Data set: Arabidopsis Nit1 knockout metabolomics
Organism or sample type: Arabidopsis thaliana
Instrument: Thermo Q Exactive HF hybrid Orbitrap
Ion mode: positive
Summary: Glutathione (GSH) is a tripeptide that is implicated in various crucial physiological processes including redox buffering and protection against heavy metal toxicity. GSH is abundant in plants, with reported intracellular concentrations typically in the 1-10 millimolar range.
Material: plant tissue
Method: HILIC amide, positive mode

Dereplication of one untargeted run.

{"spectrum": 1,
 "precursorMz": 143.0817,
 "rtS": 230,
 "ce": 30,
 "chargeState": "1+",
 "peaks": {"72.0812": 3, "82.0653": [19, "C5H8N+ (loss of CH3NO2)"], "84.0447": [16, "C4H6NO+ (loss of C2H5NO)"], "108.0445": [24, "C6H6NO+ (loss of H2O + NH3)"], "125.0710": [100, "C6H9N2O+ (loss of H2O)"], "126.0549": [28, "C6H8NO2+ (loss of NH3)"], "143.0817": [44, "C6H11N2O2+ precursor"]}}
Interpretation: C6H11N2O2+; most likely C6H10N2O2 as [M+H]+. No structure assigned. Confidence 0.87.

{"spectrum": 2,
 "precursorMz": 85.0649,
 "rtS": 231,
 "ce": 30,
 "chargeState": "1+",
 "peaks": {"57.0699": [1, "C4H9+ (loss of CO)"], "67.0545": [1, "C5H7+ (loss of H2O)"], "85.0649": [100, "C5H9O+ precursor"]}}
Interpretation: Composition C5H9O+; not identified further. Confidence 0.93.
Candidates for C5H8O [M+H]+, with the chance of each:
- 16% 3-Methyl-2-butenal, CC(C)=CC=O
- 13% pent-3-en-2-one, CC=CC(C)=O
- 71% other

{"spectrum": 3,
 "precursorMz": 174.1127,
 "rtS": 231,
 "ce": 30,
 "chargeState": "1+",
 "peaks": {"69.0702": 4, "86.0965": [100, "C5H12N+ (loss of C3H4O3)"], "114.0551": [8, "C5H8NO2+ (loss of C3H8O)"], "128.1071": [63, "C7H14NO+ (loss of CH2O2)"], "132.1020": [24, "C6H14NO2+ (loss of C2H2O)"], "139.0751": [6, "C8H11O2+ (loss of H2O + NH3)"], "156.0656": 4, "156.1020": [9, "C8H14NO2+ (loss of H2O)"]}}
Interpretation: Composition C8H16NO3+; not identified further. Class: Carboxylic acids and derivatives. Confidence 1.00.

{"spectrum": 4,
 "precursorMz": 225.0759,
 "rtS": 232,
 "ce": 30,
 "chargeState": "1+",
 "peaks": {"81.0700": [6, "C6H9+"], "85.0285": [74, "C4H5O2+"], "91.0543": 3, "95.0856": 4, "107.0855": 3, "109.1013": [11, "C8H13+"], "119.0491": [13, "C8H7O+"], "121.1016": 6, "123.1169": 83, "125.0601": 4, "147.0441": [17, "C9H7O2+ (loss of C2H6O3)"], "147.1166": 5, "149.0963": 14, "151.0754": 3, "161.1326": 3, "175.0391": [63, "C10H7O3+ (loss of CH6O2)"], "189.1277": 8, "192.0421": 9, "207.0653": [100, "C11H11O4+ (loss of H2O)"], "207.1379": 29}}
Interpretation: [M+H]+ of C11H12O5: Sinapic acid, COc1cc(C=CC(=O)O)cc(OC)c1O, or an isomer much like it. Confidence 0.90.
Candidates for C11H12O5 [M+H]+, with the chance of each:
- 49% Sinapic acid, COc1cc(C=CC(=O)O)cc(OC)c1O
- 4% 3-(3-hydroxy-4,5-dimethoxyphenyl)prop-2-enoic acid, COc1cc(C=CC(=O)O)cc(O)c1OC
- 47% other

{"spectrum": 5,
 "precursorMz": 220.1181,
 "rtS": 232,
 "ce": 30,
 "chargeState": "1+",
 "peaks": {"72.0444": [7, "C3H6NO+"], "85.0647": [5, "C5H9O+"], "90.0551": [100, "C3H8NO2+"], "95.0492": [4, "C6H7O+"], "98.0238": [6, "C4H4NO2+"], "103.0754": [8, "C5H11O2+ (piece *C(O)C(C)(C)CO)"], "116.0344": [14, "C4H6NO3+ (piece *C(=O)NCCC(=O)O)"], "124.0756": [8, "C7H10NO+ (loss of C2H8O4)"], "142.0860": [4, "C7H12NO2+ (loss of C2H6O3)"], "184.0971": [25, "C9H14NO3+ (loss of 2 H2O)"], "202.1076": [40, "C9H16NO4+ (loss of H2O)"], "220.1182": [58, "C9H18NO5+ precursor"]}}
Interpretation: [M+H]+ of pantothenic acid (C9H17NO5); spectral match. OC(=O)CCNC(=O)C(O)C(C)(C)CO

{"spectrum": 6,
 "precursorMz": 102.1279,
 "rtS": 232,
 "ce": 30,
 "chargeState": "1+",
 "peaks": {"56.0498": 1, "58.0655": [8, "C3H8N+ (loss of C3H8)"], "60.0810": [1, "C3H10N+ (loss of C3H6)"], "72.0809": [3, "C4H10N+ (loss of C2H6)"], "74.0965": [19, "C4H12N+ (loss of C2H4)"], "102.1278": [100, "C6H16N+ precursor"]}}
Interpretation: C6H16N+; most likely C6H15N as [M+H]+. No structure assigned. Class: Organonitrogen compounds. Confidence 0.92.
Candidates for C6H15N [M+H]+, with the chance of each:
- 45% Triethylamine, CCN(CC)CC
- 55% other

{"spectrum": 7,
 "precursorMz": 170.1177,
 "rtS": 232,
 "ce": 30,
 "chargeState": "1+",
 "peaks": {"55.0183": [6, "C3H3O+"], "55.0546": [30, "C4H7+"], "57.0703": [9, "C4H9+"], "67.0544": [22, "C5H7+"], "69.0337": [9, "C4H5O+"], "69.0699": [5, "C5H9+"], "79.0543": [26, "C6H7+ (loss of C3H9NO2)"], "81.0700": [12, "C6H9+ (loss of C3H7NO2)"], "83.0492": 4, "83.0856": [64, "C6H11+ (loss of C3H5NO2)"], "86.0601": [13, "C4H8NO+ (loss of C5H8O)"], "93.0699": [17, "C7H9+ (loss of C2H7NO2)"], "97.1013": [100, "C7H13+ (loss of C2H3NO2)"], "100.0758": [6, "C5H10NO+ (loss of C4H6O)"], "100.1122": [11, "C6H14N+ (loss of C3H2O2)"], "107.0856": [84, "C8H11+ (loss of CH5NO2)"], "109.1012": [11, "C8H13+ (loss of CH3NO2)"], "111.0806": [4, "C7H11O+ (loss of C2H5NO)"], "117.0702": [4, "C9H9+ (loss of 2 H2O + NH3)"], "124.1122": [43, "C8H14N+ (loss of CH2O2)"], "125.0962": [100, "C8H13O+ (loss of CH3NO)"], "135.0805": [42, "C9H11O+ (loss of H2O + NH3)"], "142.1228": [44, "C8H16NO+ (loss of CO)"], "152.0706": 14, "152.1068": [7, "C9H14NO+ (loss of H2O)"], "153.0379": 4, "153.0911": [23, "C9H13O2+ (loss of NH3)"], "155.0340": 11, "156.0293": 7, "170.1180": [85, "C9H16NO2+ precursor"]}}
Interpretation: Composition C9H16NO2+; not identified further. Confidence 1.00.

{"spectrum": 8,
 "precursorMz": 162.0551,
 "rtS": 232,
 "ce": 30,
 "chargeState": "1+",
 "peaks": {"116.0494": [3, "C8H6N+ (loss of CH2O2)"], "118.0652": [100, "C8H8N+ (loss of CO2)"], "144.0444": [13, "C9H6NO+ (loss of H2O)"], "162.0550": [67, "C9H8NO2+ precursor"]}}
Interpretation: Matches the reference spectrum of Indole-3-carboxylic acid. Formula C9H7NO2, ion [M+H]+, structure O=C(O)c1c[nH]c2ccccc12.

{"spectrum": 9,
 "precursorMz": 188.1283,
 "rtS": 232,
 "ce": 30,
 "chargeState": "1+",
 "peaks": {"67.0545": [4, "C5H7+"], "79.0542": [5, "C6H7+"], "81.0698": 3, "83.0856": [10, "C6H11+"], "93.0700": [4, "C7H9+ (loss of C2H9NO3)"], "97.1014": [18, "C7H13+ (loss of C2H5NO3)"], "107.0856": [21, "C8H11+ (loss of CH7NO3)"], "124.1123": [13, "C8H14N+ (loss of CH2O2 + H2O)"], "125.0963": [28, "C8H13O+ (loss of CH5NO2)"], "135.0805": [19, "C9H11O+ (loss of 2 H2O + NH3)"], "142.0323": 10, "142.1228": [25, "C8H16NO+ (loss of CH2O2)"], "152.1075": [5, "C9H14NO+ (loss of 2 H2O)"], "153.0913": [18, "C9H13O2+ (loss of H2O + NH3)"], "170.1177": [100, "C9H16NO2+ (loss of H2O)"], "171.1016": 3}}
Interpretation: C9H18NO3+; most likely C9H17NO3 as [M+H]+. No structure assigned. Class: Fatty Acyls. Confidence 0.98.
Candidates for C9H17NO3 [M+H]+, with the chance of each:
- 35% 9-amino-9-oxononanoic acid, NC(=O)CCCCCCCC(=O)O
- 7% 8-amino-7-oxononanoic acid, CC(N)C(=O)CCCCCC(=O)O
- 5% 8-amino-2-methyl-8-oxooctanoic acid, CC(CCCCCC(N)=O)C(=O)O
- 53% other

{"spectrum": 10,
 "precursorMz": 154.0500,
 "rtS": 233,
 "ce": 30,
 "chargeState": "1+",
 "peaks": {"126.0551": [38, "C6H8NO2+ (loss of CO)"], "136.0393": [2, "C7H6NO2+ (loss of H2O)"], "154.0500": [100, "C7H8NO3+ precursor"]}}
Interpretation: C7H8NO3+; most likely C7H7NO3 as [M+H]+. No structure assigned. Class: Pyridines and derivatives. Confidence 0.99.

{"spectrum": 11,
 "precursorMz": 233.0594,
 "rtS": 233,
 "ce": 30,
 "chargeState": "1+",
 "peaks": {"76.0394": [26, "C2H6NO2+"], "81.0574": 3, "84.0445": [45, "C4H6NO+"], "86.0061": 4, "102.0374": 4, "112.0219": [18, "C5H6NS+"], "113.0296": 4, "114.0372": [59, "C5H8NS+"], "116.0167": [12, "C4H6NOS+"], "130.0323": [100, "C5H8NOS+"], "140.0165": [23, "C6H6NOS+ (loss of C2H7NO3)"], "142.9966": 9, "143.0276": [13, "C5H7N2OS+ (loss of C3H6O3)"], "158.0270": [5, "C6H8NO2S+ (loss of C2H5NO2)"], "160.0227": 9, "169.0607": [69, "C7H9N2O3+ (loss of CH4OS)"], "170.1177": 11, "187.0546": [15, "C7H11N2O2S+ (loss of CH2O2)"], "205.0638": [9, "C7H13N2O3S+ (loss of CO)"], "215.0484": [44, "C8H11N2O3S+ (loss of H2O)"], "216.0864": 9, "233.0594": [85, "C8H13N2O4S+ precursor"]}}
Interpretation: Composition C8H13N2O4S+; not identified further. Class: Carboxylic acids and derivatives. Confidence 0.99.

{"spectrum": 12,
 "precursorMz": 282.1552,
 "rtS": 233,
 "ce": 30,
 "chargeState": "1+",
 "peaks": {"85.0649": [100, "C5H9O+"], "103.0755": [38, "C5H11O2+"], "106.0288": 6, "119.0493": [4, "C8H7O+"], "124.0395": 4, "147.0443": [7, "C9H7O2+"], "175.0392": 26, "207.0654": 42}}
Interpretation: C11H24NO7+; most likely C11H20O7 as [M+NH4]+. No structure assigned. Confidence 0.99.

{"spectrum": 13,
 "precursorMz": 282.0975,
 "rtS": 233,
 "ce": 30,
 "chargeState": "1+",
 "peaks": {"85.0649": [100, "C5H9O+"], "103.0755": [45, "C5H11O2+"], "106.0288": [7, "C6H4NO+"], "119.0491": 4, "147.0443": [6, "C9H7O2+"], "175.0392": [23, "C10H7O3+"], "207.0654": [50, "C11H11O4+ (loss of C2H5NO2)"]}}
Interpretation: Composition C13H16NO6+; not identified further. Confidence 0.99.

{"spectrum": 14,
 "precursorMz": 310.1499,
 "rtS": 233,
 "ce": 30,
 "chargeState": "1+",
 "peaks": {"69.0336": [4, "C4H5O+"], "85.0648": [20, "C5H9O+"], "113.0598": [56, "C6H9O2+"], "131.0704": [100, "C6H11O3+"], "190.0978": 3, "232.1092": 3, "257.0661": 3}}
Interpretation: C12H24NO8+; most likely C12H20O8 as [M+NH4]+. No structure assigned. Confidence 0.99.

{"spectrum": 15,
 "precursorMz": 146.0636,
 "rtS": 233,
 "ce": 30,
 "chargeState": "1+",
 "peaks": {"55.0546": [57, "C4H7+ (loss of C2H5NOS)"], "61.0110": [49, "C2H5S+ (loss of C4H7NO)"], "65.0057": [10, "CH5OS+ (loss of C5H7N)"], "70.0655": [8, "C4H8N+ (loss of C2H4OS)"], "75.0264": [12, "C3H7S+ (loss of C3H5NO)"], "81.0335": [9, "C5H5O+ (loss of CH7NS)"], "82.0653": [49, "C5H8N+ (loss of CH4OS)"], "86.0601": [8, "C4H8NO+ (loss of C2H4S)"], "87.0264": [41, "C4H7S+ (loss of C2H5NO)"], "98.0603": [39, "C5H8NO+ (loss of CH4S)"], "101.0419": [49, "C5H9S+ (loss of CH3NO)"], "108.0296": 5, "121.9664": 23, "122.9699": 12, "129.0368": [9, "C6H9OS+ (loss of NH3)"], "146.0630": [100, "C6H12NOS+ precursor"]}}
Interpretation: Composition C6H12NOS+; not identified further. Class: Sulfoxides. Confidence 1.00.

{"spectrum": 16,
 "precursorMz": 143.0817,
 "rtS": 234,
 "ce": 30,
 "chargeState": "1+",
 "peaks": {"72.0810": 4, "82.0654": [22, "C5H8N+ (loss of CH3NO2)"], "84.0446": [16, "C4H6NO+ (loss of C2H5NO)"], "108.0447": [18, "C6H6NO+ (loss of H2O + NH3)"], "125.0711": [100, "C6H9N2O+ (loss of H2O)"], "126.0548": [28, "C6H8NO2+ (loss of NH3)"], "143.0814": [43, "C6H11N2O2+ precursor"]}}
Interpretation: C6H11N2O2+; most likely C6H10N2O2 as [M+H]+. No structure assigned. Confidence 0.87.

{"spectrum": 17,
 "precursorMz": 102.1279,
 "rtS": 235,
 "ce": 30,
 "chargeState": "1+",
 "peaks": {"56.0498": 1, "58.0654": [7, "C3H8N+ (loss of C3H8)"], "72.0809": [3, "C4H10N+ (loss of C2H6)"], "74.0965": [19, "C4H12N+ (loss of C2H4)"], "102.1278": [100, "C6H16N+ precursor"]}}
Interpretation: C6H16N+; most likely C6H15N as [M+H]+. No structure assigned. Class: Organonitrogen compounds. Confidence 0.92.
Candidates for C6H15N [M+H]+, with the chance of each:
- 45% Triethylamine, CCN(CC)CC
- 55% other

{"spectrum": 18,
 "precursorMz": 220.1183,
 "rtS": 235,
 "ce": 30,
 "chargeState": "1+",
 "peaks": {"72.0444": [8, "C3H6NO+"], "85.0650": [7, "C5H9O+"], "90.0551": [100, "C3H8NO2+"], "95.0492": [4, "C6H7O+"], "98.0238": [7, "C4H4NO2+"], "103.0755": [8, "C5H11O2+ (piece *C(O)C(C)(C)CO)"], "116.0343": [16, "C4H6NO3+ (piece *C(=O)NCCC(=O)O)"], "124.0758": [10, "C7H10NO+ (loss of C2H8O4)"], "142.0869": [6, "C7H12NO2+ (loss of C2H6O3)"], "160.0972": [3, "C7H14NO3+ (piece *CNC(=O)C(O)C(C)(C)CO)"], "174.0919": 3, "174.1129": [3, "C8H16NO3+ (loss of CH2O2)"], "184.0970": [27, "C9H14NO3+ (loss of 2 H2O)"], "202.1076": [50, "C9H16NO4+ (loss of H2O)"], "220.1184": [61, "C9H18NO5+ precursor"]}}
Interpretation: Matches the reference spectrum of pantothenic acid. Formula C9H17NO5, ion [M+H]+, structure CC(C)(CO)C(O)C(=O)NCCC(=O)O. Belongs to Organic oxygen compounds / Organooxygen compounds.
